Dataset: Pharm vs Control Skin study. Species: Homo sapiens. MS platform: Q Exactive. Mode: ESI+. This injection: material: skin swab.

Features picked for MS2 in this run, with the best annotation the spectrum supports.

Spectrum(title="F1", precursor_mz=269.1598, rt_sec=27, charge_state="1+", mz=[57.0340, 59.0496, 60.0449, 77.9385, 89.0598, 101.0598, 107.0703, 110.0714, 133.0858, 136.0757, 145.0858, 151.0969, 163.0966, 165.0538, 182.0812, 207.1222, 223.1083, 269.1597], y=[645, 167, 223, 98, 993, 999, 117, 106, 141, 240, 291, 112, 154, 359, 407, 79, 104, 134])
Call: Ion C11H25O7+, likely [M+H]+ of C11H24O7; structure open. Confidence 0.99.
Annotated peaks: 269.1597 C11H25O7+ precursor; 207.1222 C9H19O5+ (loss of C2H6O2); 163.0966 C7H15O4+ (loss of C4H10O3); 151.0969 C6H15O4+ (loss of C5H10O3); 145.0858 C7H13O3+ (loss of C4H12O4); 133.0858 C6H13O3+ (loss of C5H12O4); 107.0703 C4H11O3+ (loss of C7H14O4); 101.0598 C5H9O2+ (loss of C6H16O5); 89.0598 C4H9O2+ (loss of C7H16O5); 59.0496 C3H7O+; 57.0340 C3H5O+
Ranked candidates for C11H24O7 [M+H]+: 1,3-bis[2-(2-hydroxyethoxy)ethoxy]propan-2-ol, OCCOCCOCC(O)COCCOCCO: 17%; OCCOCCOCCOCC(O)COCCO (in silico): 5%; other: 78%

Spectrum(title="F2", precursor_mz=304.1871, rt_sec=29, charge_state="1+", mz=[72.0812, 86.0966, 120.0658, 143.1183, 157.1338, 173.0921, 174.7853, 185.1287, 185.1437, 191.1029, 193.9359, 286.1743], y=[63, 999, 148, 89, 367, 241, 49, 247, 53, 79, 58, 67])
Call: Ion C13H26N3O5+, likely [M+H]+ of C13H25N3O5; structure open. Class: Polypeptides. Confidence 0.98.
Annotated peaks: 191.1029 C7H15N2O4+ (loss of C6H11NO); 185.1287 C9H17N2O2+ (loss of C4H9NO3); 173.0921 C7H13N2O3+ (loss of C6H13NO2); 157.1338 C8H17N2O+ (loss of C5H9NO4); 143.1183 C7H15N2O+ (loss of C6H11NO4); 120.0658 C4H10NO3+ (loss of C9H16N2O2); 86.0966 C5H12N+; 72.0812 C4H10N+

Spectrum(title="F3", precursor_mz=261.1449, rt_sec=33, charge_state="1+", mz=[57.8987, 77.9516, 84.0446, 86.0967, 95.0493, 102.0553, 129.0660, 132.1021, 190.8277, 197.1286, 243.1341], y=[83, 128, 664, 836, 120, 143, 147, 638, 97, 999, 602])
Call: Ion C11H21N2O5+, likely [M+H]+ of C11H20N2O5; structure open. Class: Carboxylic acids and derivatives. Confidence 0.97.
Annotated peaks: 243.1341 C11H19N2O4+ (loss of H2O); 197.1286 C10H17N2O2+ (loss of CH2O2 + H2O); 132.1021 C6H14NO2+ (loss of C5H7NO3); 129.0660 C5H9N2O2+ (loss of C6H12O3); 102.0553 C4H8NO2+ (loss of C7H13NO3); 95.0493 C6H7O+ (loss of C5H14N2O4); 86.0967 C5H12N+ (loss of C6H9NO5); 84.0446 C4H6NO+ (loss of C7H15NO4)
Ranked candidates for C11H20N2O5 [M+H]+: glutamylisoleucine, CCC(C)C(NC(=O)C(N)CCC(=O)O)C(=O)O: 43%; Glu-Leu, CC(C)CC(NC(=O)C(N)CCC(=O)O)C(=O)O: 3%; gamma-Glu-Ile, CCC(C)C(NC(=O)CCC(N)C(=O)O)C(=O)O: 3%; other: 51%

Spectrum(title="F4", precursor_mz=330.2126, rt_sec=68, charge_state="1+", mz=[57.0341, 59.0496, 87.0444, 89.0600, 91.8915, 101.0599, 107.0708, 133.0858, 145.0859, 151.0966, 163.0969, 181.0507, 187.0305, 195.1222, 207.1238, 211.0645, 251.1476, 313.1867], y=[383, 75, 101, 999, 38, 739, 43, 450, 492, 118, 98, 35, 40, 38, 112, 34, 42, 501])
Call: Ion C13H32NO8+, likely [M+NH4]+ of C13H28O8; structure open. Class: Glycerolipids. Confidence 1.00.
Annotated peaks: 313.1867 C13H29O8+ (loss of NH3); 163.0969 C7H15O4+ (loss of C6H17NO4); 151.0966 C6H15O4+ (loss of C7H17NO4); 145.0859 C7H13O3+ (loss of C6H19NO5); 133.0858 C6H13O3+ (loss of C7H19NO5); 107.0708 C4H11O3+; 101.0599 C5H9O2+; 89.0600 C4H9O2+; 87.0444 C4H7O2+; 59.0496 C3H7O+; 57.0341 C3H5O+
Ranked candidates for C13H28O8 [M+NH4]+: OCCOCCOCCOCC(O)COCCOCCO (in silico): 16%; OCCOCCOCCOCC(CO)OCCOCCO: 4%; pentaerythritol ethoxylate (3/4 EO/OH), OCCOCC(COCCO)(COCCO)COCCO: 3%; other: 77%

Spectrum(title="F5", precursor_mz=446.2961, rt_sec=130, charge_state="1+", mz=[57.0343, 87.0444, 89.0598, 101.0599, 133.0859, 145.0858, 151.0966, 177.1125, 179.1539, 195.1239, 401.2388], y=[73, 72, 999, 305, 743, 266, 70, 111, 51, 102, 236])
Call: Ion C19H44NO10+, likely [M+NH4]+ of C19H40O10; structure open. Confidence 0.96.
Annotated peaks: 401.2388 C17H37O10+ (loss of C2H7N); 195.1239 C8H19O5+; 177.1125 C8H17O4+; 151.0966 C6H15O4+; 145.0858 C7H13O3+; 133.0859 C6H13O3+; 101.0599 C5H9O2+; 89.0598 C4H9O2+; 87.0444 C4H7O2+; 57.0343 C3H5O+

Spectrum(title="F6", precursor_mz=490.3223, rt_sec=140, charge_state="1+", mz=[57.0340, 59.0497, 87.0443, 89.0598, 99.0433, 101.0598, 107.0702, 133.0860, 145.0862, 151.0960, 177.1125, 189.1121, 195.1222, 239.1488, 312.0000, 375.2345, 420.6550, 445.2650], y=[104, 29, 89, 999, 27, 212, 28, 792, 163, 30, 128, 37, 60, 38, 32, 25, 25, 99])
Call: Ion C21H48NO11+, likely [M+NH4]+ of C21H44O11; structure open. Confidence 0.91.
Annotated peaks: 445.2650 C19H41O11+ (loss of C2H7N); 195.1222 C8H19O5+; 177.1125 C8H17O4+; 145.0862 C7H13O3+; 133.0860 C6H13O3+; 101.0598 C5H9O2+; 89.0598 C4H9O2+; 87.0443 C4H7O2+; 57.0340 C3H5O+

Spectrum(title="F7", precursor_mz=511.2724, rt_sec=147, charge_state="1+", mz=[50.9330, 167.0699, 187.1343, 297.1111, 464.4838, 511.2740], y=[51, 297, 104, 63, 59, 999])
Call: Ion C21H44NaO12+, likely [M+Na]+ of C21H44O12; structure open. Another ion of the same compound would help confirm this. Confidence 0.90.
Annotated peaks: 511.2740 C21H44NaO12+ precursor; 167.0699 C9H11O3+

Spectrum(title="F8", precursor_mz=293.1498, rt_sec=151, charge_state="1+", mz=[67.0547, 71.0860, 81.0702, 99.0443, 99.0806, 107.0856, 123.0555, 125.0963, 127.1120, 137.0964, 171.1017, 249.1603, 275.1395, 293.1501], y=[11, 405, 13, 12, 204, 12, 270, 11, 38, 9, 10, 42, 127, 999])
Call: Ion formula probably C15H21N2O4+. Confidence 0.87.
Annotated peaks: 293.1501 C15H21N2O4+ precursor; 275.1395 C15H19N2O3+ (loss of H2O); 249.1603 C14H21N2O2+ (loss of CO2); 127.1120 C8H15O+ (loss of C7H6N2O3); 123.0555 C6H7N2O+ (loss of C9H14O3); 99.0806 C6H11O+ (loss of C9H10N2O3); 71.0860 C5H11+

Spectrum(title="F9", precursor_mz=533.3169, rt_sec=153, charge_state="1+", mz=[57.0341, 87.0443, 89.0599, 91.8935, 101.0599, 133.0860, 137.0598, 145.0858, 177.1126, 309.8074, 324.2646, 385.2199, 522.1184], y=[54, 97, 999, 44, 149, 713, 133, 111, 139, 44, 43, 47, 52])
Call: Ion C23H49O13+, likely [M+H]+ of C23H48O13; structure open. Confidence 0.97.
Annotated peaks: 177.1126 C8H17O4+; 145.0858 C7H13O3+; 137.0598 C8H9O2+; 133.0860 C6H13O3+; 101.0599 C5H9O2+; 89.0599 C4H9O2+; 87.0443 C4H7O2+; 57.0341 C3H5O+

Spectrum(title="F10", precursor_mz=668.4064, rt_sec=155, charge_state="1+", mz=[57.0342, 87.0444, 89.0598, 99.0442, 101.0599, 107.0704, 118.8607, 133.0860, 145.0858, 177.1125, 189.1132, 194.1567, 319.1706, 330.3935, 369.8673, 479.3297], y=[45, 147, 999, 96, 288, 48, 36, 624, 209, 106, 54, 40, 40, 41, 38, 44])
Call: Ion C28H62NO16+, likely [M+NH4]+ of C28H58O16; structure open. Confidence 0.95.
Annotated peaks: 319.1706 C22H23O2+; 189.1132 C9H17O4+; 177.1125 C8H17O4+; 145.0858 C7H13O3+; 133.0860 C6H13O3+; 107.0704 C4H11O3+; 101.0599 C5H9O2+; 99.0442 C5H7O2+; 89.0598 C4H9O2+; 87.0444 C4H7O2+; 57.0342 C3H5O+

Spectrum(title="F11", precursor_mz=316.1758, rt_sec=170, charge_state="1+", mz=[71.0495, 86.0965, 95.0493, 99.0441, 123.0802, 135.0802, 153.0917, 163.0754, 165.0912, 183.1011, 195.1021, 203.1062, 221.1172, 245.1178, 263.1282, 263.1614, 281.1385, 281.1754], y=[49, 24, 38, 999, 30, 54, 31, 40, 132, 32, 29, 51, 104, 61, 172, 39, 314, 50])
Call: Ion C15H26NO6+, likely [M+NH4]+ of C15H22O6; structure open. Confidence 0.97.
Annotated peaks: 281.1385 C15H21O5+ (loss of H2O + NH3); 263.1282 C15H19O4+ (loss of 2 H2O + NH3); 245.1178 C15H17O3+ (loss of H9NO3); 221.1172 C13H17O3+ (loss of C2H9NO3); 203.1062 C13H15O2+ (loss of C2H11NO4); 165.0912 C10H13O2+ (loss of C5H13NO4); 163.0754 C10H11O2+ (loss of C5H15NO4); 135.0802 C9H11O+ (loss of C6H15NO5); 99.0441 C5H7O2+; 71.0495 C4H7O+

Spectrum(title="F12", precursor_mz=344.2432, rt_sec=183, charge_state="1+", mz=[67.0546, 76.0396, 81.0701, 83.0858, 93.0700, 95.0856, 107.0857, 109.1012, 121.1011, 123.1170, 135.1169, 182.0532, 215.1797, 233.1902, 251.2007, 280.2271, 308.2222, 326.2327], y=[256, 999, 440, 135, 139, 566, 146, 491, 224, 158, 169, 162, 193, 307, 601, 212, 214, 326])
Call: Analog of 3-hydroxyhexadecanoyl glycine (CCCCCCCCCCCCCC(O)CC(=O)NCC(=O)O); mass difference +13.9793, +O -H2. 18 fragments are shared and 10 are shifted. Formula C18H33NO5, [M+H]+. The formula is firmer than the structure.
Annotated peaks: 326.2327 C18H32NO4+ (loss of H2O); 280.2271 C17H30NO2+ (loss of CH2O2 + H2O); 251.2007 C16H27O2+ (loss of C2H7NO3); 233.1902 C16H25O+ (loss of C2H9NO4); 135.1169 C10H15+; 123.1170 C9H15+; 121.1011 C9H13+; 109.1012 C8H13+; 107.0857 C8H11+; 95.0856 C7H11+; 93.0700 C7H9+; 83.0858 C6H11+; 81.0701 C6H9+; 76.0396 C2H6NO2+; 67.0546 C5H7+

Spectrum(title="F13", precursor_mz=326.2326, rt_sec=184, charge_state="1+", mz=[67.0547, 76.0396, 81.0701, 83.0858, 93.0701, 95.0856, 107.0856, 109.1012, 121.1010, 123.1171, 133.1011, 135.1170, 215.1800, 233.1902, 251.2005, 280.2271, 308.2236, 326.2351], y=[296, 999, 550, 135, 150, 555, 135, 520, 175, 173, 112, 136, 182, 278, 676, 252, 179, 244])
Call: Composition C18H32NO4+; not identified further. Class: Carboxylic acids and derivatives. Confidence 0.99. Co-elutes with F12, which gives this ion as a fragment: possibly formed in the source.
Annotated peaks: 326.2351 C18H32NO4+ precursor; 280.2271 C17H30NO2+ (loss of CH2O2); 251.2005 C16H27O2+ (loss of C2H5NO2); 233.1902 C16H25O+ (loss of C2H7NO3); 215.1800 C16H23+ (loss of C2H9NO4); 135.1170 C10H15+ (loss of C8H17NO4); 133.1011 C10H13+ (loss of C8H19NO4); 123.1171 C9H15+; 121.1010 C9H13+; 109.1012 C8H13+; 107.0856 C8H11+; 95.0856 C7H11+; 93.0701 C7H9+; 83.0858 C6H11+; 81.0701 C6H9+; 76.0396 C2H6NO2+; 67.0547 C5H7+

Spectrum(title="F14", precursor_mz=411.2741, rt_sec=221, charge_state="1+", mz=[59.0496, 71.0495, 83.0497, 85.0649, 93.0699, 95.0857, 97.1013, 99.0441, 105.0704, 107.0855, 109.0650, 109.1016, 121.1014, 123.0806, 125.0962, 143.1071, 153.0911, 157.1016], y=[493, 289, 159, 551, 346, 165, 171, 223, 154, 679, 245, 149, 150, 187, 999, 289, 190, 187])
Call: Composition C23H39O6+; not identified further. Confidence 1.00.
Annotated peaks: 157.1016 C12H13+; 153.0911 C9H13O2+; 143.1071 C8H15O2+; 125.0962 C8H13O+; 123.0806 C8H11O+; 121.1014 C9H13+; 109.1016 C8H13+; 109.0650 C7H9O+; 107.0855 C8H11+; 105.0704 C8H9+; 99.0441 C5H7O2+; 97.1013 C7H13+; 95.0857 C7H11+; 93.0699 C7H9+; 85.0649 C5H9O+; 83.0497 C5H7O+; 71.0495 C4H7O+; 59.0496 C3H7O+

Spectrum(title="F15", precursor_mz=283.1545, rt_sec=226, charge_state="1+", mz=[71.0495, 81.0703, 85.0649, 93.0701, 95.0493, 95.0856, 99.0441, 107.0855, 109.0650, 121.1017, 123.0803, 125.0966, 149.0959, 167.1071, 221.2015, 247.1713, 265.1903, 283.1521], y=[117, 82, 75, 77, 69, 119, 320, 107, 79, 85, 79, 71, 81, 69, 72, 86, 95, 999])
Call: No confident match or formula.

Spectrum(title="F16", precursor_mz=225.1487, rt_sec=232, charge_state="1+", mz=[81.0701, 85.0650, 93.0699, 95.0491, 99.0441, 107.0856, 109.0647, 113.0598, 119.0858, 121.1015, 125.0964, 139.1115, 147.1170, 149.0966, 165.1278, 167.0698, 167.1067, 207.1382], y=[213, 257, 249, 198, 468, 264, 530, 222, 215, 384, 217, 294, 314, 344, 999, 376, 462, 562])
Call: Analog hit: 2-(6-hydroxy-6-methyloctyl)-2H-furan-5-one | CCC(C)(O)CCCCCC1C=CC(=O)O1 | [M+H-H2O]+ | delta +15.9949 | +O. (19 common, 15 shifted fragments) Ion formula C13H21O3+. The scaffold is a hypothesis.
Annotated peaks: 207.1382 C13H19O2+ (loss of H2O); 167.1067 C10H15O2+ (loss of C3H6O); 165.1278 C11H17O+ (loss of C2H4O2); 149.0966 C10H13O+ (loss of C3H8O2); 147.1170 C11H15+ (loss of C2H6O3); 139.1115 C9H15O+ (loss of C4H6O2); 125.0964 C8H13O+ (loss of C5H8O2); 121.1015 C9H13+ (loss of C4H8O3); 119.0858 C9H11+ (loss of C4H10O3); 113.0598 C6H9O2+ (loss of C7H12O); 109.0647 C7H9O+ (loss of C6H12O2); 107.0856 C8H11+ (loss of C5H10O3); 99.0441 C5H7O2+ (loss of C8H14O); 95.0491 C6H7O+ (loss of C7H14O2); 93.0699 C7H9+ (loss of C6H12O3); 85.0650 C5H9O+ (loss of C8H12O2); 81.0701 C6H9+ (loss of C7H12O3)

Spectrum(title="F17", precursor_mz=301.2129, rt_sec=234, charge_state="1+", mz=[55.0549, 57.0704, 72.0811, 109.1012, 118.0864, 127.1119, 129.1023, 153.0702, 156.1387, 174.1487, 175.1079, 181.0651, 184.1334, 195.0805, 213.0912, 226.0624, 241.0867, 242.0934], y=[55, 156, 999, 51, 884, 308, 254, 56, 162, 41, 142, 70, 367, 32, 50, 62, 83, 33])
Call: Ion C15H29N2O4+, likely [M+H]+ of C15H28N2O4; structure open. Class: Carboxylic acids and derivatives. Confidence 0.99.
Annotated peaks: 184.1334 C10H18NO2+ (loss of C5H11NO2); 175.1079 C7H15N2O3+ (loss of C8H14O); 174.1487 C9H20NO2+ (loss of C6H9NO2); 156.1387 C9H18NO+ (loss of C6H11NO3); 153.0702 C12H9+ (loss of C3H20N2O4); 129.1023 C6H13N2O+ (loss of C9H16O3); 127.1119 C8H15O+ (loss of C7H14N2O3); 118.0864 C5H12NO2+ (loss of C10H17NO2); 109.1012 C8H13+ (loss of C7H16N2O4); 72.0811 C4H10N+; 57.0704 C4H9+; 55.0549 C4H7+
Ranked candidates for C15H28N2O4 [M+H]+: CCCCCCCC(=O)NCC(=O)NC(C(=O)O)C(C)C (in silico): 20%; other: 80%

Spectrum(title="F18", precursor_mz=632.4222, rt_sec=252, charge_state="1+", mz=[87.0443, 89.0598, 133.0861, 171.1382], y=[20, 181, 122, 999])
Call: Ion C29H62NO13+, likely [M+NH4]+ of C29H58O13; structure open. Class: Glycerolipids. Confidence 0.99.
Annotated peaks: 171.1382 C10H19O2+; 133.0861 C6H13O3+; 89.0598 C4H9O2+
Ranked candidates for C29H58O13 [M+NH4]+: CCCCCCCC(=O)OCCOCCOCCOCCOCCOCC(O)COCCOCCOCCOCCO (in silico): 9%; CCCCCCCC(=O)OCCOCCOCCOCCOCCOCCOCCOCCOCCOCC(O)CO (in silico): 6%; other: 85%

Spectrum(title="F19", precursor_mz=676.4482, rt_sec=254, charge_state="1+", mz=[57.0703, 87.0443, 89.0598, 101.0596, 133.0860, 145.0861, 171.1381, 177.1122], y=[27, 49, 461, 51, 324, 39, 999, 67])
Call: Ion C31H66NO14+, likely [M+NH4]+ of C31H62O14; structure open. Class: Glycerolipids. Confidence 0.99.
Annotated peaks: 177.1122 C8H17O4+; 171.1381 C10H19O2+; 133.0860 C6H13O3+; 101.0596 C5H9O2+; 89.0598 C4H9O2+; 87.0443 C4H7O2+
Ranked candidates for C31H62O14 [M+NH4]+: CCCCCCCC(=O)OCCOCCOCCOCCOCCOCCOCC(O)COCCOCCOCCOCCO (in silico): 11%; CCCCCCCC(=O)OCCOCCOCCOCCOCCOCCOCCOCCOCCOCCOCC(O)CO (in silico): 4%; CCCCCCCC(=O)OCCOCCOCCOCCOCCOCCOCCOCC(O)COCCOCCOCCO (in silico): 3%; other: 82%

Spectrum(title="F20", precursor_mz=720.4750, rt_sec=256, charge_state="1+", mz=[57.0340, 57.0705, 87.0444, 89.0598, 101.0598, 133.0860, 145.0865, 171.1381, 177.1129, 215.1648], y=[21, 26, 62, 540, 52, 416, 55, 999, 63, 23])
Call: Ion C33H70NO15+, likely [M+NH4]+ of C33H66O15; structure open. Confidence 0.99.
Annotated peaks: 177.1129 C8H17O4+; 171.1381 C10H19O2+; 145.0865 C7H13O3+; 133.0860 C6H13O3+; 101.0598 C5H9O2+; 89.0598 C4H9O2+; 87.0444 C4H7O2+
Ranked candidates for C33H66O15 [M+NH4]+: CCCCCCCC(=O)OCCOCCOCCOCCOCCOCCOCCOCC(O)COCCOCCOCCOCCO (in silico): 7%; CCCCCCCC(=O)OCCOCC(O)COCCOCCOCCOCCOCCOCCOCCOCCOCCOCCO (in silico): 5%; CCCCCCCC(=O)OCCOCCOCCOCCOCCOCCOCCOCCOCCOCCOCCOCC(O)CO (in silico): 3%; other: 85%

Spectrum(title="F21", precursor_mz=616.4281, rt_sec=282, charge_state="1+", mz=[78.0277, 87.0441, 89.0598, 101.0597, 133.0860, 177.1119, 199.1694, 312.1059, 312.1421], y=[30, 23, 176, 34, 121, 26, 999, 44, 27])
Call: Ion C29H62NO12+, likely [M+NH4]+ of C29H58O12; structure open. Confidence 0.92.
Annotated peaks: 199.1694 C12H23O2+; 133.0860 C6H13O3+; 89.0598 C4H9O2+

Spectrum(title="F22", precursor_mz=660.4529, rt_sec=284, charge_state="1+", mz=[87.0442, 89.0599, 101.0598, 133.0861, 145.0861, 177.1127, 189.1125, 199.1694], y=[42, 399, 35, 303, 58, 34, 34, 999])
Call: Ion C31H66NO13+, likely [M+NH4]+ of C31H62O13; structure open. Confidence 0.99.
Annotated peaks: 199.1694 C12H23O2+; 145.0861 C7H13O3+; 133.0861 C6H13O3+; 89.0599 C4H9O2+; 87.0442 C4H7O2+

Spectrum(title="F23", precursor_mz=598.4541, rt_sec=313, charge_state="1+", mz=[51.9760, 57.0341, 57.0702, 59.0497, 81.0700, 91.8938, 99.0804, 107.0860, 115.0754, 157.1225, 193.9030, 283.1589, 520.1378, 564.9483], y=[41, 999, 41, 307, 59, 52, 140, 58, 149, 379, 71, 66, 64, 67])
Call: Ion C30H64NO10+, likely [M+NH4]+ of C30H60O10; structure open. Class: Organooxygen compounds. Confidence 0.93.
Annotated peaks: 157.1225 C9H17O2+; 115.0754 C6H11O2+; 107.0860 C8H11+; 99.0804 C6H11O+; 81.0700 C6H9+; 59.0497 C3H7O+; 57.0702 C4H9+; 57.0341 C3H5O+
Ranked candidates for C30H60O10 [M+NH4]+: C=CCOCC(C)OCC(C)OCC(C)OCC(C)OCC(C)OCC(C)OCC(C)OCC(C)OCC(C)O (in silico): 18%; C=CCOC(C)COC(C)COC(C)COC(C)COC(C)COC(C)COC(C)COC(C)COC(C)CO (in silico): 5%; other: 77%

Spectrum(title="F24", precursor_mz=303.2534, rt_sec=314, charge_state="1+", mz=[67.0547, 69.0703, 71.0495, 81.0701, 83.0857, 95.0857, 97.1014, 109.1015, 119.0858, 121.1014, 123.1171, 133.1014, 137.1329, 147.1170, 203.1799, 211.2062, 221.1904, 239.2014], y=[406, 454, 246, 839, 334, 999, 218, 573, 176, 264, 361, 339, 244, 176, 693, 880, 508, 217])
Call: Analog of FA 18:1;O2; mass difference -12.0000, -C. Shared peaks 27, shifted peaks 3. That gives C17H34O4 ([M+H]+). Treat the relationship as a lead only.
Annotated peaks: 147.1170 C11H15+ (loss of C6H20O4); 137.1329 C10H17+ (loss of C7H18O4); 133.1014 C10H13+ (loss of C7H22O4); 123.1171 C9H15+ (loss of C8H20O4); 121.1014 C9H13+ (loss of C8H22O4); 119.0858 C9H11+ (loss of C8H24O4); 109.1015 C8H13+ (loss of C9H22O4); 97.1014 C7H13+; 95.0857 C7H11+; 83.0857 C6H11+; 81.0701 C6H9+; 71.0495 C4H7O+; 69.0703 C5H9+; 67.0547 C5H7+

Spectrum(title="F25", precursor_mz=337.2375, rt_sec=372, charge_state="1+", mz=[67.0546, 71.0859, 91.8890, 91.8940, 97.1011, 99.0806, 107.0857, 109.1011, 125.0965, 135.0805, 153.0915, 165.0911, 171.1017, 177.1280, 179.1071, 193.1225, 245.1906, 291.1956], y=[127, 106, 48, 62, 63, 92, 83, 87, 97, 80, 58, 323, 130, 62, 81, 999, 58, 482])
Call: Composition C20H33O4+; not identified further. Class: Fatty Acyls. Confidence 0.99.
Annotated peaks: 291.1956 C18H27O3+ (loss of C2H6O); 245.1906 C17H25O+ (loss of C3H8O3); 193.1225 C12H17O2+ (loss of C8H16O2); 179.1071 C11H15O2+ (loss of C9H18O2); 177.1280 C12H17O+ (loss of C8H16O3); 171.1017 C9H15O3+ (loss of C11H18O); 165.0911 C10H13O2+ (loss of C10H20O2); 153.0915 C9H13O2+ (loss of C11H20O2); 135.0805 C9H11O+; 125.0965 C8H13O+; 109.1011 C8H13+; 107.0857 C8H11+; 99.0806 C6H11O+; 97.1011 C7H13+; 71.0859 C5H11+; 67.0546 C5H7+
